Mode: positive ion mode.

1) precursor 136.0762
65.9409|73, 91.0552|1000 <C7H7+ (loss of CH3NO)>, 119.0501|267 <C8H7O+ (loss of NH3)>, 136.0762|626 <precursor>
Annotation: Composition C8H10NO+; not identified further. May be an in-source fragment. Estimated probability 0.99. Observed at 1.5 min.

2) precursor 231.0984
56.0505|210 <C3H6N+>, 58.0662|208 <C3H8N+>, 70.0661|586 <C4H8N+>, 72.0817|114 <C4H10N+>, 88.0401|115 <C3H6NO2+>, 102.0557|256 <C4H8NO2+>, 113.1080|115 <C6H13N2+>, 116.0714|1000 <C5H10NO2+>, 156.0407|265, 157.0613|127 <C6H9N2O3+ (loss of C3H6O2)>, 157.0977|324 <C7H13N2O2+ (loss of C2H2O3)>, 185.0932|134 <C8H13N2O3+ (loss of CH2O2)>, 203.1035|446 <C8H15N2O4+ (loss of CO)>, 231.0984|196 <precursor>
Annotation: Likely formula C9H14N2O5 ([M+H]+, ion C9H15N2O5+). Class: Carboxylic acids and derivatives. Estimated probability 0.83. Observed at 1.3 min.

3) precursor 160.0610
55.0553|535 <C4H7+>, 56.0506|321 <C3H6N+>, 58.0662|139 <C3H8N+>, 60.0455|202 <C2H6NO+>, 60.0818|1000 <C3H10N+ (loss of C3O4)>, 72.9382|145, 74.0610|334 <C3H8NO+ (loss of C3H2O3)>, 86.0610|458 <C4H8NO+ (loss of C2H2O3)>, 88.0403|243 <C3H6NO2+ (loss of C3H4O2)>, 101.0606|610 <C5H9O2+ (loss of CHNO2)>, 113.9645|230, 114.0558|307 <C5H8NO2+ (loss of CH2O2)>, 132.0662|831 <C5H10NO3+ (loss of CO)>, 160.0614|184 <precursor>
Annotation: Ion formula probably C6H10NO4+. May be an in-source fragment. Estimated probability 0.85. Observed at 1.3 min.

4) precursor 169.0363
55.0300|32 <C2H3N2+>, 70.0410|70, 96.0201|20 <C3H2N3O+ (loss of C2H3NO2)>, 98.0358|44 <C3H4N3O+ (loss of C2HNO2)>, 99.0195|22 <C3H3N2O2+ (loss of C2H2N2O)>, 124.0142|10 <C4H2N3O2+ (loss of CH3NO)>, 126.0305|123 <C4H4N3O2+ (loss of HNCO)>, 141.0412|296 <C4H5N4O2+ (loss of CO)>, 152.0101|72, 169.0362|1000 <precursor>
Annotation: Level 2: Uric acid | C5H4N4O3 | [M+H]+ | c12[nH]c(=O)[nH]c1[nH]c(=O)[nH]c2=O. Observed at 1.3 min.

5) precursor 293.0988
56.0505|141 <C3H6N+>, 60.0454|100 <C2H6NO+>, 68.8936|24, 74.0611|184 <C3H8NO+>, 86.0610|252 <C4H8NO+>, 88.0402|123 <C3H6NO2+>, 102.0556|79 <C4H8NO2+>, 114.0557|156 <C5H8NO2+>, 132.0661|860 <C5H10NO3+>, 160.0611|1000 <C6H10NO4+>, 247.0936|39 <C9H15N2O6+ (loss of CH2O2)>, 293.0988|352 <precursor>
Annotation: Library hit: EDTA; C10H16N2O8; [M+H]+; C(C(=O)O)N(CCN(CC(=O)O)CC(=O)O)CC(=O)O. No standard was run, so an isomer is possible. (Organic acids and derivatives > Carboxylic acids and derivatives). Observed at 1.4 min.

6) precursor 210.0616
68.9982|95 <C3HO2+>, 77.9257|39, 111.0084|111 <C5H3O3+ (loss of CH9NO4)>, 129.0189|1000 <C5H5O4+ (loss of CH7NO3)>, 139.0030|250, 147.0293|466 <C5H7O5+ (loss of CH5NO2)>, 157.0141|381 <C6H5O5+ (loss of 2 H2O + NH3)>, 175.0245|163 <C6H7O6+ (loss of H2O + NH3)>, 193.0352|69 <C6H9O7+ (loss of NH3)>
Annotation: [M+NH4]+, C6H8O7, O=C(O)CC(O)(CC(=O)O)C(=O)O, Citric acid [level 2] Stereochemistry is not determined. Belongs to Organic acids and derivatives / Carboxylic acids and derivatives. Observed at 1.3 min.

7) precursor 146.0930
60.0567|374, 72.0534|63, 81.0343|70, 84.0453|78, 86.0610|570 <C4H8NO+ (loss of CH4N2O)>, 87.0450|753 <C4H7O2+ (loss of CH5N3)>, 100.0481|124, 100.1131|190, 104.0714|219 <C4H10NO2+ (loss of CH2N2)>, 111.0562|65 <C5H7N2O+ (loss of H2O + NH3)>, 118.0662|64, 118.0871|87, 128.0824|132 <C5H10N3O+ (loss of H2O)>, 146.0929|1000 <precursor>
Annotation: C5H11N3O2, [M+H]+: 4-guanidinobutanoic acid or an isomer (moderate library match). NC(N)=NCCCC(=O)O. Observed at 1.2 min.

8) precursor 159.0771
55.0553|617 <C4H7+>, 56.0505|362 <C3H6N+>, 60.0818|1000 <C3H10N+ (loss of C3HNO3)>, 86.0609|238 <C4H8NO+ (loss of C2H3NO2)>, 101.0606|712 <C5H9O2+ (loss of CH2N2O)>, 102.0558|221 <C4H8NO2+ (loss of C2H3NO)>, 113.9645|273, 114.0557|192 <C5H8NO2+ (loss of CH3NO)>, 129.0665|366 <C5H9N2O2+ (loss of CH2O)>, 130.0507|159 <C5H8NO3+ (loss of CH3N)>, 131.0819|208 <C5H11N2O2+ (loss of CO)>, 132.0662|438 <C5H10NO3+ (loss of HCN)>, 141.0188|362, 159.0770|268 <precursor>
Annotation: Composition C6H11N2O3+; not identified further. Estimated probability 0.92. Observed at 1.2 min.

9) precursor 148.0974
56.0505|658 <C3H6N+ (loss of C3H8O3)>, 58.0662|1000 <C3H8N+ (loss of C3H6O3)>, 59.0502|72 <C3H7O+ (loss of C3H7NO2)>, 74.0246|263 <C2H4NO2+ (loss of C4H10O)>, 74.0610|277 <C3H8NO+ (loss of C3H6O2)>, 84.0454|119 <C4H6NO+ (loss of C2H8O2)>, 92.1219|73, 102.0559|455 <C4H8NO2+ (loss of C2H6O)>, 102.0922|530 <C5H12NO+ (loss of CH2O2)>, 130.0223|56, 148.0972|141 <precursor>
Annotation: Composition C6H14NO3+; not identified further. Estimated probability 1.00. Observed at 1.3 min.

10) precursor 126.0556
53.0397|73 <C4H5+ (loss of C2H3NO2)>, 55.0189|198 <C3H3O+ (loss of C3H5NO)>, 68.9499|83, 71.0501|112 <C4H7O+ (loss of C2HNO)>, 80.0506|277 <C5H6N+ (loss of CH2O2)>, 81.0343|85 <C5H5O+ (loss of CH3NO)>, 84.9606|87, 99.0448|84 <C5H7O2+ (loss of HCN)>, 101.9992|61, 108.0452|1000 <C6H6NO+ (loss of H2O)>, 109.0764|142, 115.1092|53, 126.0557|800 <precursor>
Annotation: Likely formula C6H7NO2 ([M+H]+, ion C6H8NO2+). Estimated probability 0.95. Observed at 1.5 min.
Chance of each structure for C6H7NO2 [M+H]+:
  4-Aminocatechol, Nc1ccc(O)c(O)c1 (18%)
  4-aminobenzene-1,3-diol, Nc1ccc(O)cc1O (9%)
  3-iminocyclohexane-1,2-dione, N=C1CCCC(=O)C1=O (5%)
  2-aminobenzene-1,3-diol, Nc1c(O)cccc1O (5%)
  aminohydroquinone, Nc1cc(O)ccc1O (4%)
  none of these (59%)

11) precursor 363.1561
91.0552|265 <C7H7+>, 95.0502|96 <C6H7O+>, 119.0502|166 <C8H7O+>, 123.0448|387 <C7H7O2+>, 136.0763|956 <C8H10NO+>, 147.0445|144 <C9H7O2+>, 165.0553|592 <C9H9O3+>, 171.2064|61, 182.0818|1000 <C9H12NO3+>, 265.9299|77, 360.0966|66
Annotation: Composition C18H23N2O6+; not identified further. Class: Carboxylic acids and derivatives. Estimated probability 1.00. Observed at 1.4 min.

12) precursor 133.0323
53.0397|76 <C4H5+ (loss of CH4O2S)>, 57.0345|73 <C3H5O+ (loss of C2H4OS)>, 58.9961|144 <C2H3S+ (loss of C3H6O2)>, 61.0117|927 <C2H5S+ (loss of C3H4O2)>, 74.9909|53 <C2H3OS+ (loss of C3H6O)>, 77.0064|48 <C2H5OS+ (loss of C3H4O)>, 85.0115|71 <C4H5S+ (loss of CH4O2)>, 85.0294|111 <C4H5O2+ (loss of CH4S)>, 87.0272|1000 <C4H7S+ (loss of CH2O2)>, 90.0558|73, 105.0015|51 <C3H5O2S+ (loss of C2H4)>, 105.0378|56 <C4H9OS+ (loss of CO)>, 115.0510|60, 133.0324|413 <precursor>
Annotation: Likely formula C5H8O2S ([M+H]+, ion C5H9O2S+). Estimated probability 0.93. Observed at 1.2 min.
Chance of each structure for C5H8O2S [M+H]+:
  3-methylsulfanyloxolan-2-one, CSC1CCOC1=O (42%)
  none of these (58%)

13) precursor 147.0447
65.9993|35, 81.0047|44, 84.0452|67, 84.0818|50, 91.0551|389 <C7H7+ (loss of C2O2)>, 103.0550|76 <C8H7+ (loss of CO2)>, 119.0499|1000 <C8H7O+ (loss of CO)>, 147.0446|355 <precursor>
Annotation: Composition C9H7O2+; not identified further. May be an in-source fragment. Estimated probability 1.00. Observed at 1.4 min.

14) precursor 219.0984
53.0396|52, 56.0505|89 <C3H6N+>, 71.0137|28, 72.9328|28, 84.0453|1000 <C4H6NO+>, 85.0295|45 <C4H5O2+>, 86.0327|41, 90.0559|940 <C3H8NO2+>, 128.0712|51 <C6H10NO2+ (loss of C2H5NO3)>, 130.0505|320 <C5H8NO3+ (loss of C3H7NO2)>, 156.0663|243 <C7H10NO3+ (loss of CH5NO2)>, 199.0952|32, 202.0720|154 <C8H12NO5+ (loss of NH3)>, 219.0980|157 <precursor>
Annotation: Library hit: Gamma-Glutamylalanine; C8H14N2O5; [M+H]+; CC(NC(=O)CCC(N)C(=O)O)C(=O)O. Compound class: Organic acids and derivatives / Carboxylic acids and derivatives. Observed at 1.2 min.

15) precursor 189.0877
56.0505|666 <C3H6N+>, 57.0345|36, 58.0662|207 <C3H8N+>, 70.0662|67 <C4H8N+>, 74.0610|34, 84.0453|47 <C4H6NO+>, 84.0691|45, 84.0817|61 <C5H10N+>, 102.0558|1000 <C4H8NO2+ (loss of C3H5NO2)>, 126.0919|78, 130.0505|64 <C5H8NO3+ (loss of C2H5NO)>, 132.0663|48 <C5H10NO3+ (loss of C2H3NO)>, 143.0819|91 <C6H11N2O2+ (loss of CH2O2)>, 189.0877|194 <precursor>
Annotation: Composition C7H13N2O4+; not identified further. May be an in-source fragment. Estimated probability 1.00. Observed at 1.3 min.

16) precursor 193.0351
56.0506|146, 61.0118|26, 61.0295|43, 68.9981|325 <C3HO2+>, 87.0086|68 <C3H3O3+>, 88.0226|40, 111.0084|197 <C5H3O3+ (loss of CH6O4)>, 115.0034|39 <C4H3O4+ (loss of C2H6O3)>, 129.0189|1000 <C5H5O4+ (loss of CH2O2 + H2O)>, 136.0624|166, 139.0031|361, 147.0298|74 <C5H7O5+ (loss of CH2O2)>, 157.0137|318 <C6H5O5+ (loss of 2 H2O)>
Annotation: [M+H]+, C6H8O7, O=C(O)CC(O)(CC(=O)O)C(=O)O, Citric acid [level 2]. Belongs to Carboxylic acids and derivatives. Observed at 1.3 min.

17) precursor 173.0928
56.0506|384 <C3H6N+>, 58.0662|557 <C3H8N+>, 67.0553|309 <C5H7+>, 70.0661|732 <C4H8N+>, 81.0709|150 <C6H9+ (loss of CH4N2O3)>, 95.0865|111, 99.0561|460 <C4H7N2O+ (loss of C3H6O2)>, 102.0559|384 <C4H8NO2+ (loss of C3H5NO)>, 109.1018|231, 116.0714|1000 <C5H10NO2+ (loss of C2H3NO)>, 127.0509|110 <C5H7N2O2+ (loss of C2H6O)>, 127.0868|111 <C6H11N2O+ (loss of CH2O2)>, 145.0978|599 <C6H13N2O2+ (loss of CO)>, 173.0928|374 <precursor>
Annotation: Composition C7H13N2O3+; not identified further. Class: Carboxylic acids and derivatives. Estimated probability 0.99. Observed at 1.2 min.
Chance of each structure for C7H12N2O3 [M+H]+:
  2-(3-oxopiperazin-1-yl)propanoic acid, CC(C(=O)O)N1CCNC(=O)C1 (7%)
  Glycyl-L-proline, NCC(=O)N1CCCC1C(=O)O (3%)
  none of these (90%)

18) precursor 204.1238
60.0454|29, 60.0818|239 <C3H10N+>, 85.0294|1000 <C4H5O2+>, 145.0503|100 <C6H9O4+ (loss of C3H9N)>, 204.1238|275 <precursor>
Annotation: Composition C9H18NO4+; not identified further. Class: Carboxylic acids and derivatives. Estimated probability 1.00. Observed at 1.2 min.

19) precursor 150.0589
56.0506|1000 <C3H6N+ (loss of C2H6O2S)>, 61.0117|373 <C2H5S+ (loss of C3H7NO2)>, 74.0248|30 <C2H4NO2+ (loss of C3H8S)>, 74.0611|38 <C3H8NO+ (loss of C2H4OS)>, 86.0974|842, 87.0271|65 <C4H7S+ (loss of CH5NO2)>, 90.9041|33, 102.0558|152 <C4H8NO2+ (loss of CH4S)>, 104.0537|482 <C4H10NS+ (loss of CH2O2)>, 128.0195|33, 132.0659|25, 132.1027|111, 133.0323|258 <C5H9O2S+ (loss of NH3)>, 150.0577|54
Annotation: Level 3: C5H11NO2S | [M+H]+ | Methionine or isomer | CSCCC(N)C(=O)O. Observed at 1.5 min.

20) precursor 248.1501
57.0344|21, 60.0818|175 <C3H10N+>, 85.0293|1000 <C4H5O2+>, 87.0449|32, 103.0398|99 <C4H7O3+>, 144.1025|27 <C7H14NO2+>, 145.0503|25, 189.0760|63, 248.1501|481 <precursor>
Annotation: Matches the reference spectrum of CAR 4:0;O: C11H21NO5, ion [M+H]+. Only the carbons, unsaturation and extra oxygens of the chain are known. (acylcarnitine). Observed at 1.3 min.

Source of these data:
Organism or sample type: Mus musculus domesticus
Mass spectrometer: Q Exactive
Material: serum
Title: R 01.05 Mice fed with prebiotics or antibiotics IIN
